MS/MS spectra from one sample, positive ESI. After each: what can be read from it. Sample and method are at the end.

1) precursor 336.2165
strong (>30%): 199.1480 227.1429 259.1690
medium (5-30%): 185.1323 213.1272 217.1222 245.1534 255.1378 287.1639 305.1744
Fragments: 259.1690 C17H23O2+, 255.1378 C17H19O2+, 227.1429 C16H19O+, 199.1480 C15H19+. Ion formula C19H30NO4+; adduct and structure open. Estimated probability 1.00. Retention time: 10.4 min.

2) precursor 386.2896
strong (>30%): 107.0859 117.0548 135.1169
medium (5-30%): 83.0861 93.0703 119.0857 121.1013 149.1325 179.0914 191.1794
Peaks explained: 135.1169 C10H15+, 107.0859 C8H11+. Ion C21H40NO5+, likely [M+NH4]+ of C21H36O5; structure open. Estimated probability 0.96. Retention time: 10.9 min.

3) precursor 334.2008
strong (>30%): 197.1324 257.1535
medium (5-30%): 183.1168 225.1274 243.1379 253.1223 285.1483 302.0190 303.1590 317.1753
Peaks explained: 303.1590 C18H23O4+, 285.1483 C18H21O3+, 257.1535 C17H21O2+, 243.1379 C16H19O2+, 225.1274 C16H17O+, 197.1324 C15H17+. Ion formula C19H28NO4+; adduct and structure open. Estimated probability 1.00. Retention time: 10.4 min.

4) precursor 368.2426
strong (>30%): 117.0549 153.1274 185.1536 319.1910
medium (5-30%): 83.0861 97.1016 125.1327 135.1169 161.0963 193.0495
Fragment formulas: 185.1536 C11H21O2+, 117.0549 C5H9O3+. Ion formula C20H34NO5+; adduct and structure open. Estimated probability 1.00. Retention time: 10.5 min.

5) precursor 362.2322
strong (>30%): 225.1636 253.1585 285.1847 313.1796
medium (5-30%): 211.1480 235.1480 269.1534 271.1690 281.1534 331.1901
Fragments: 313.1796 C20H25O3+, 285.1847 C19H25O2+, 253.1585 C18H21O+, 225.1636 C17H21+. Ion formula C21H32NO4+; adduct and structure open. Estimated probability 1.00. Retention time: 10.6 min.

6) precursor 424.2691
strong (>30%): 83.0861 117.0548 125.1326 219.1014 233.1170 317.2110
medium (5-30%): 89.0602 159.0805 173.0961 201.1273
Main product ions: 317.2110 C20H29O3+, 219.1014 C13H15O3+, 125.1326 C9H17+, 83.0861 C6H11+. Ion formula C23H38NO6+; adduct and structure open. Estimated probability 0.99. Retention time: 10.8 min.

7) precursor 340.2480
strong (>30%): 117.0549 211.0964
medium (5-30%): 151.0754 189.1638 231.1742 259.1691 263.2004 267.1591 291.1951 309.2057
Fragment formulas: 211.0964 C11H15O4+, 117.0549 C5H9O3+. Ion formula C19H34NO4+; adduct and structure open. Estimated probability 1.00. Retention time: 10.7 min.

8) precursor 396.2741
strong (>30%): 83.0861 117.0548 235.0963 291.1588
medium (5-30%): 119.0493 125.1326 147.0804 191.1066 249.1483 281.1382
Assigned ions: 117.0548 C5H9O3+, 83.0861 C6H11+. Ion C22H38NO5+, likely [M+NH4]+ of C22H34O5; structure open. Estimated probability 0.99. Retention time: 10.8 min.

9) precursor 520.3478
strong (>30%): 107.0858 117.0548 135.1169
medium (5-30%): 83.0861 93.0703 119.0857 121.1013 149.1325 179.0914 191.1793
Main product ions: 191.1793 C14H23+, 135.1169 C10H15+, 121.1013 C9H13+, 117.0548 C5H9O3+, 107.0858 C8H11+, 93.0703 C7H9+. Ion C26H50NO9+, likely [M+NH4]+ of C26H46O9; structure open. Estimated probability 0.93. Retention time: 10.6 min.

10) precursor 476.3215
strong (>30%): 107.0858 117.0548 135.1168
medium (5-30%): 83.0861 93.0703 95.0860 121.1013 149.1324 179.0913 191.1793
Assigned ions: 135.1168 C10H15+, 121.1013 C9H13+, 117.0548 C5H9O3+, 107.0858 C8H11+. Ion C24H46NO8+, likely [M+NH4]+ of C24H42O8; structure open. Estimated probability 0.97. Retention time: 10.6 min.

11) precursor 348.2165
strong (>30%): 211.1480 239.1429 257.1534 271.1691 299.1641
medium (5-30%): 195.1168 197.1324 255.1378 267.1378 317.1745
Fragment formulas: 299.1641 C19H23O3+, 271.1691 C18H23O2+, 239.1429 C17H19O+. Ion formula C20H30NO4+; adduct and structure open. Estimated probability 1.00. Retention time: 10.4 min.

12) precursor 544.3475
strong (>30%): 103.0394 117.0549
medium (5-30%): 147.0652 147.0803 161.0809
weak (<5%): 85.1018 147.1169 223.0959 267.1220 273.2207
Fragments: 147.0652 C6H11O4+, 117.0549 C5H9O3+, 103.0394 C4H7O3+. Ion C28H50NO9+, likely [M+NH4]+ of C28H46O9; structure open. Estimated probability 0.96. Retention time: 10.6 min.

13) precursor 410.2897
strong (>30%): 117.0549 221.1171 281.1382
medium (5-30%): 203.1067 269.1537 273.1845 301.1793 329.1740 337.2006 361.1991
Assigned ions: 281.1382 C15H21O5+, 221.1171 C13H17O3+, 117.0549 C5H9O3+. Ion C23H40NO5+, likely [M+NH4]+ of C23H36O5; structure open. Estimated probability 0.95. Retention time: 10.5 min.

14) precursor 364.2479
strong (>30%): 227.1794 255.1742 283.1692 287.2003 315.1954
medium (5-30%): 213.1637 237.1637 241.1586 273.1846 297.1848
Fragments: 287.2003 C19H27O2+, 283.1692 C19H23O2+, 255.1742 C18H23O+. Ion formula C21H34NO4+; adduct and structure open. Estimated probability 0.99. Retention time: 10.7 min.

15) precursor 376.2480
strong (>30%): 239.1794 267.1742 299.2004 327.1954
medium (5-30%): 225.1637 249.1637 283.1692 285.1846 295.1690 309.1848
Fragment formulas: 327.1954 C21H27O3+, 299.2004 C20H27O2+, 267.1742 C19H23O+, 239.1794 C18H23+. Ion formula C22H34NO4+; adduct and structure open. Estimated probability 0.99. Retention time: 10.7 min.

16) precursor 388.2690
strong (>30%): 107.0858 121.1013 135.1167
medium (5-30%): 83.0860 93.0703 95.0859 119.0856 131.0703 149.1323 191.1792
Main product ions: 135.1167 C10H15+, 107.0858 C8H11+. Ion C20H38NO6+, likely [M+NH4]+ of C20H34O6; structure open. Estimated probability 0.99. Retention time: 10.6 min.

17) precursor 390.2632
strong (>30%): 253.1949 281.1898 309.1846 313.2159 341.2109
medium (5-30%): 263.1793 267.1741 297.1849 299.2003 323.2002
Ion formula C23H36NO4+; adduct and structure open. Estimated probability 0.97. Retention time: 10.9 min.

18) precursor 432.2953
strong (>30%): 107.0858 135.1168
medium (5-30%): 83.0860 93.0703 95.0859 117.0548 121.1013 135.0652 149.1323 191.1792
Ion C22H42NO7+, likely [M+NH4]+ of C22H38O7; structure open. Estimated probability 0.98. Retention time: 10.6 min.

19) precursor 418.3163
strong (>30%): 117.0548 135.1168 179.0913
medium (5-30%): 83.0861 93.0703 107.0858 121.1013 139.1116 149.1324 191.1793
Assigned ions: 191.1793 C14H23+, 179.0913 C7H15O5+, 135.1168 C10H15+, 121.1013 C9H13+, 117.0548 C5H9O3+, 107.0858 C8H11+. Ion C22H44NO6+, likely [M+NH4]+ of C22H40O6; structure open. Estimated probability 0.97. Retention time: 10.8 min.

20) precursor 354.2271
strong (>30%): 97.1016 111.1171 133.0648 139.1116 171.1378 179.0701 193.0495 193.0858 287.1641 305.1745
Fragment formulas: 305.1745 C18H25O4+, 287.1641 C18H23O3+, 193.0858 C11H13O3+, 171.1378 C10H19O2+. Ion formula C19H32NO5+; adduct and structure open. Estimated probability 0.99. Retention time: 10.5 min.

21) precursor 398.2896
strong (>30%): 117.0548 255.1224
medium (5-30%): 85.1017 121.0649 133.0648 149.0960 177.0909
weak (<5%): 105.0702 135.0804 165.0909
Peaks explained: 255.1224 C13H19O5+, 149.0960 C10H13O+, 117.0548 C5H9O3+. Ion formula C22H40NO5+; adduct and structure open. Class: Phenol ethers. Estimated probability 1.00. Retention time: 10.9 min.

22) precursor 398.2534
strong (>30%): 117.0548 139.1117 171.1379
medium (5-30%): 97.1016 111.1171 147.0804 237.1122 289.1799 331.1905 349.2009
Ion C21H36NO6+, likely [M+NH4]+ of C21H32O6; structure open. Estimated probability 0.93. Retention time: 10.4 min.

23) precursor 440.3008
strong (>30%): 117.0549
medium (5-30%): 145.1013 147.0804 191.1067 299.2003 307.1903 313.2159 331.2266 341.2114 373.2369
Fragment formulas: 191.1067 C12H15O2+, 147.0804 C10H11O+, 145.1013 C11H13+, 117.0549 C5H9O3+. Ion C24H42NO6+, likely [M+NH4]+ of C24H38O6; structure open. Estimated probability 0.93. Retention time: 10.7 min.

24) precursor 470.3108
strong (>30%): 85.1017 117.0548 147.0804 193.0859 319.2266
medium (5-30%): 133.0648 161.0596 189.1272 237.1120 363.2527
Peaks explained: 319.2266 C20H31O3+, 147.0804 C10H11O+, 117.0548 C5H9O3+, 85.1017 C6H13+. Ion C25H44NO7+, likely [M+NH4]+ of C25H40O7; structure open. Estimated probability 0.90. Retention time: 10.9 min.

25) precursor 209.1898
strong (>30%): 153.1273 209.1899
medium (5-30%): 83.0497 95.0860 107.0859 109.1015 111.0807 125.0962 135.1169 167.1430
Assigned ions: 167.1430 C11H19O+, 153.1273 C10H17O+, 125.0962 C8H13O+, 111.0807 C7H11O+. Ion formula C14H25O+; adduct and structure open. Class: Organooxygen compounds. Estimated probability 1.00. Retention time: 10.4 min.

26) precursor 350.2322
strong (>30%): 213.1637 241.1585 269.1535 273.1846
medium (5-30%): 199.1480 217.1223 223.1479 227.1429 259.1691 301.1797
Main product ions: 273.1846 C18H25O2+, 241.1585 C17H21O+, 213.1637 C16H21+. Ion formula C20H32NO4+; adduct and structure open. Estimated probability 1.00. Retention time: 10.6 min.

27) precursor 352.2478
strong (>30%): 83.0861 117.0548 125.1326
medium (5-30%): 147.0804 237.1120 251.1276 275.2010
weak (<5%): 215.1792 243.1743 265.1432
Fragments: 125.1326 C9H17+, 117.0548 C5H9O3+, 83.0861 C6H11+. Ion C20H34NO4+, likely [M+NH4]+ of C20H30O4; structure open. Estimated probability 0.98. Retention time: 10.9 min.

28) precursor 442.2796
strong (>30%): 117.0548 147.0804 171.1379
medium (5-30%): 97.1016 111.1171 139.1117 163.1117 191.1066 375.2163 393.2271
Fragment formulas: 171.1379 C10H19O2+, 117.0548 C5H9O3+. Ion formula C23H40NO7+; adduct and structure open. Estimated probability 0.99. Retention time: 10.4 min.

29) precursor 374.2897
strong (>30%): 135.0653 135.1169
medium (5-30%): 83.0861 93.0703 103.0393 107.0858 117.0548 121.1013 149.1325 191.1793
Ion C20H40NO5+, likely [M+NH4]+ of C20H36O5; structure open. Estimated probability 0.98. Retention time: 10.9 min.

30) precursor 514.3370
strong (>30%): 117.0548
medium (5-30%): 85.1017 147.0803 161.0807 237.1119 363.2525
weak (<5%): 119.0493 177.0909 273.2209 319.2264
Peaks explained: 363.2525 C22H35O4+, 237.1119 C13H17O4+, 161.0807 C7H13O4+, 147.0803 C10H11O+, 117.0548 C5H9O3+, 85.1017 C6H13+. Ion C27H48NO8+, likely [M+NH4]+ of C27H44O8; structure open. Estimated probability 0.96. Retention time: 10.9 min.

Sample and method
Source given for the study: environmental samples
MS platform: Q Exactive
Preparation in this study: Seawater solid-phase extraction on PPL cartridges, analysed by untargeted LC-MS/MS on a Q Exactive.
Material: coastal sea water DOM
Extract: PPL solid-phase extraction
Project: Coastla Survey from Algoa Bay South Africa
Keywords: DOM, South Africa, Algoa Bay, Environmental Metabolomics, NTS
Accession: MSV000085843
